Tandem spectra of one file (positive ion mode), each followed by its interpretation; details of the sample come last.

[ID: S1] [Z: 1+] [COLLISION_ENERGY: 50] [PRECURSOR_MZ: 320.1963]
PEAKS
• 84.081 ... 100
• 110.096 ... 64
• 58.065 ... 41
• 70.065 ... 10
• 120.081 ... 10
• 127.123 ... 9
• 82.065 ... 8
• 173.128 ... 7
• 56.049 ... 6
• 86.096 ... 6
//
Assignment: Ion C17H26N3O3+, likely [M+H]+ of C17H25N3O3; structure open. Class: Carboxylic acids and derivatives. It comes off at 6.7 min.
Annotated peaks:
  56.049 = C3H6N+
  58.065 = C3H8N+
  70.065 = C4H8N+
  82.065 = C5H8N+
  84.081 = C5H10N+
  86.096 = C5H12N+
  110.096 = C7H12N+
  120.081 = C8H10N+
  127.123 = C7H15N2+
  173.128 = C8H17N2O2+

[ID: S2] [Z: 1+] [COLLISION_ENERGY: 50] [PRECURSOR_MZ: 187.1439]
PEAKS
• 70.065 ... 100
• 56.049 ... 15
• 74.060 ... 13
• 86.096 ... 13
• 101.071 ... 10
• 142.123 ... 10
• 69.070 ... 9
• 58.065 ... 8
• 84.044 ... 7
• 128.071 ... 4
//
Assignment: Ion formula C9H19N2O2+; adduct and structure open. May be an in-source fragment. It comes off at 6.7 min.
Annotated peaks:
  56.049 = C3H6N+
  58.065 = C3H8N+
  69.070 = C5H9+
  70.065 = C4H8N+
  74.060 = C3H8NO+
  84.044 = C4H6NO+
  86.096 = C5H12N+
  101.071 = C4H9N2O+ loss of C5H10O
  128.071 = C6H10NO2+ loss of C3H9N
  142.123 = C8H16NO+ loss of CH3NO

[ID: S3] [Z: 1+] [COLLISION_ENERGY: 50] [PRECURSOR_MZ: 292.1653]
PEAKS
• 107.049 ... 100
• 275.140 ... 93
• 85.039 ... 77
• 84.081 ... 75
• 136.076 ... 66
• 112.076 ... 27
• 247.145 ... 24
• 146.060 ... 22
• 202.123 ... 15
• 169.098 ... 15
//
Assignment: Ion C15H22N3O3+, likely [M+H]+ of C15H21N3O3; structure open. It comes off at 6.7 min.
Annotated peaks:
  84.081 = C5H10N+
  85.039 = C3H5N2O+
  107.049 = C7H7O+
  112.076 = C6H10NO+
  136.076 = C8H10NO+
  146.060 = C9H8NO+
  169.098 = C8H13N2O2+
  202.123 = C13H16NO+ loss of C2H6N2O2
  247.145 = C14H19N2O2+ loss of CH3NO
  275.140 = C15H19N2O3+ loss of NH3

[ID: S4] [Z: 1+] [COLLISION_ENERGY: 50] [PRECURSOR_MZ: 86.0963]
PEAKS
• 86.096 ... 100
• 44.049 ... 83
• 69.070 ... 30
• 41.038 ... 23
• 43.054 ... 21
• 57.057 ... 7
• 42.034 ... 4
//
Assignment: Ion formula C5H12N+; adduct and structure open. It comes off at 6.7 min.
Annotated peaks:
  41.038 = C3H5+ loss of C2H7N
  42.034 = C2H4N+ loss of C3H8
  43.054 = C3H7+ loss of C2H5N
  44.049 = C2H6N+ loss of C3H6
  69.070 = C5H9+ loss of NH3
  86.096 = precursor

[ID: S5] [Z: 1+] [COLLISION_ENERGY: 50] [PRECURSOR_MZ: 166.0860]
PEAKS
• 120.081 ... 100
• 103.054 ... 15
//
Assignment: [M+H]+, C9H11NO2, NC(Cc1ccccc1)C(=O)O, Phenylalanine [level 2]. It comes off at 6.7 min.
Annotated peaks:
  103.054 = C8H7+ loss of CH5NO2
  120.081 = C8H10N+ loss of CH2O2

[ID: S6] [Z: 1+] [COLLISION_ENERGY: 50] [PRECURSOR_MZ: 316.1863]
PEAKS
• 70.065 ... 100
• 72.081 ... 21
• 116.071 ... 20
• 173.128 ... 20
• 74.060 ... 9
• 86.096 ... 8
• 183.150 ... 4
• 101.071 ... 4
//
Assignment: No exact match. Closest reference: Pro-ile, CCC(C)C(NC(=O)C1CCCN1)C(=O)O ([M+H]+ 229.1547), shifted by +87.0320 (+C3H5NO2). (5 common, 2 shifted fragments) That gives C14H25N3O5 ([M+H]+). The link is tentative. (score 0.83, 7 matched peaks). It comes off at 6.7 min.
Annotated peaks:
  70.065 = C4H8N+
  72.081 = C4H10N+
  86.096 = C5H12N+
  116.071 = C5H10NO2+
  173.128 = C8H17N2O2+
  183.150 = C10H19N2O+

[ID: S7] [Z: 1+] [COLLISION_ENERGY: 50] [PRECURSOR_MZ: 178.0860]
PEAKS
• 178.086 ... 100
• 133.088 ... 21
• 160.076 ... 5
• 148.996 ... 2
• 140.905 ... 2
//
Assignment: Ion C10H12NO2+, likely [M+H]+ of C10H11NO2; structure open. It comes off at 6.7 min.
Annotated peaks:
  160.076 = C10H10NO+ loss of H2O
  178.086 = precursor
Possible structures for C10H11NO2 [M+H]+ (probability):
  2-(5-cyclopropyl-3-pyridinyl)acetic acid, O=C(O)Cc1cncc(C2CC2)c1 (13%)
  CC(C)(O)c1ccccc1N=C=O (in silico) (7%)
  not listed (80%)

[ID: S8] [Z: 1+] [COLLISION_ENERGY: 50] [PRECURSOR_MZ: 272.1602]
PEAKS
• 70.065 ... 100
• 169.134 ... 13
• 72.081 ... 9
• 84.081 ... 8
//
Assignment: Ion C12H22N3O4+, likely [M+H]+ of C12H21N3O4; structure open. Class: Carboxylic acids and derivatives. It comes off at 6.7 min.
Annotated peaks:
  70.065 = C4H8N+
  72.081 = C4H10N+
  84.081 = C5H10N+
  169.134 = C9H17N2O+
Possible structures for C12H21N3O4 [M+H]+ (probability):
  Pro-Val-Gly, CC(C)C(NC(=O)C1CCCN1)C(=O)NCC(=O)O (30%)
  Pro-Gly-Val, CC(C)C(NC(=O)CNC(=O)C1CCCN1)C(=O)O (4%)
  not listed (66%)

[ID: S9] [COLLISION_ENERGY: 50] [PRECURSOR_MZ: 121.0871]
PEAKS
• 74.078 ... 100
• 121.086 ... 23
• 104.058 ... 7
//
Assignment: No annotation. It comes off at 6.7 min.

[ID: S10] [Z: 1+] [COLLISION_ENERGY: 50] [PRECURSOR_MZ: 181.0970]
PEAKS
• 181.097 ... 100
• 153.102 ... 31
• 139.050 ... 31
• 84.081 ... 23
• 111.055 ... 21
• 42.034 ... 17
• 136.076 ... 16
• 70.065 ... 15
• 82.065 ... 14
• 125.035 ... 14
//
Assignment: Ion formula C9H13N2O2+; adduct and structure open. It comes off at 6.7 min.
Annotated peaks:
  42.034 = C2H4N+
  70.065 = C4H8N+
  82.065 = C5H8N+ loss of C4H5NO2
  84.081 = C5H10N+ loss of C4H3NO2
  111.055 = C5H7N2O+ loss of C4H6O
  125.035 = C5H5N2O2+ loss of C4H8
  136.076 = C8H10NO+ loss of CH3NO
  139.050 = C6H7N2O2+ loss of C3H6
  153.102 = C8H13N2O+ loss of CO
  181.097 = precursor

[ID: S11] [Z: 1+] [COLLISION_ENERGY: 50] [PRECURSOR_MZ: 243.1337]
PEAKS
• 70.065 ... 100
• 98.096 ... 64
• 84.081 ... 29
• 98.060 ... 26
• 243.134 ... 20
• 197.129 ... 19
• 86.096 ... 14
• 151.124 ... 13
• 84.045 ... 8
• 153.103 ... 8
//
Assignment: Ion C11H19N2O4+, likely [M+H]+ of C11H18N2O4; structure open. Class: Carboxylic acids and derivatives. It comes off at 6.7 min.
Annotated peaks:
  70.065 = C4H8N+
  84.045 = C4H6NO+
  84.081 = C5H10N+
  86.096 = C5H12N+
  98.060 = C5H8NO+
  98.096 = C6H12N+
  151.124 = C9H15N2+ loss of C2H4O4
  153.103 = C8H13N2O+ loss of C3H6O3
  197.129 = C10H17N2O2+ loss of CH2O2
  243.134 = precursor

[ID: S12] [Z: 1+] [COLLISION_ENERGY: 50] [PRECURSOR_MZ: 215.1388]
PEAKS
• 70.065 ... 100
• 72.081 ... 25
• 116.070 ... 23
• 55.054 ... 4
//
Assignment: [M+H]+ of H-Pro-Val-OH (C10H18N2O3); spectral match. CC(C)C(NC(=O)C1CCCN1)C(=O)O. Class: Organic acids and derivatives > Carboxylic acids and derivatives. It comes off at 6.7 min.
Annotated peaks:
  55.054 = C4H7+
  70.065 = C4H8N+ pyrrolinium (proline/pyrrolidine immonium)
  72.081 = C4H10N+ valine immonium
  116.070 = C5H10NO2+ (*NC(C(=O)O)C(C)C)

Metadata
Organism or sample type: Escherichia coli
Mass spectrometer: Thermo Orbitrap Exploris 240
Strain: clinical isolate
Time: 4 h
Material: culture supernatant
Dose: 4x MIC
Title: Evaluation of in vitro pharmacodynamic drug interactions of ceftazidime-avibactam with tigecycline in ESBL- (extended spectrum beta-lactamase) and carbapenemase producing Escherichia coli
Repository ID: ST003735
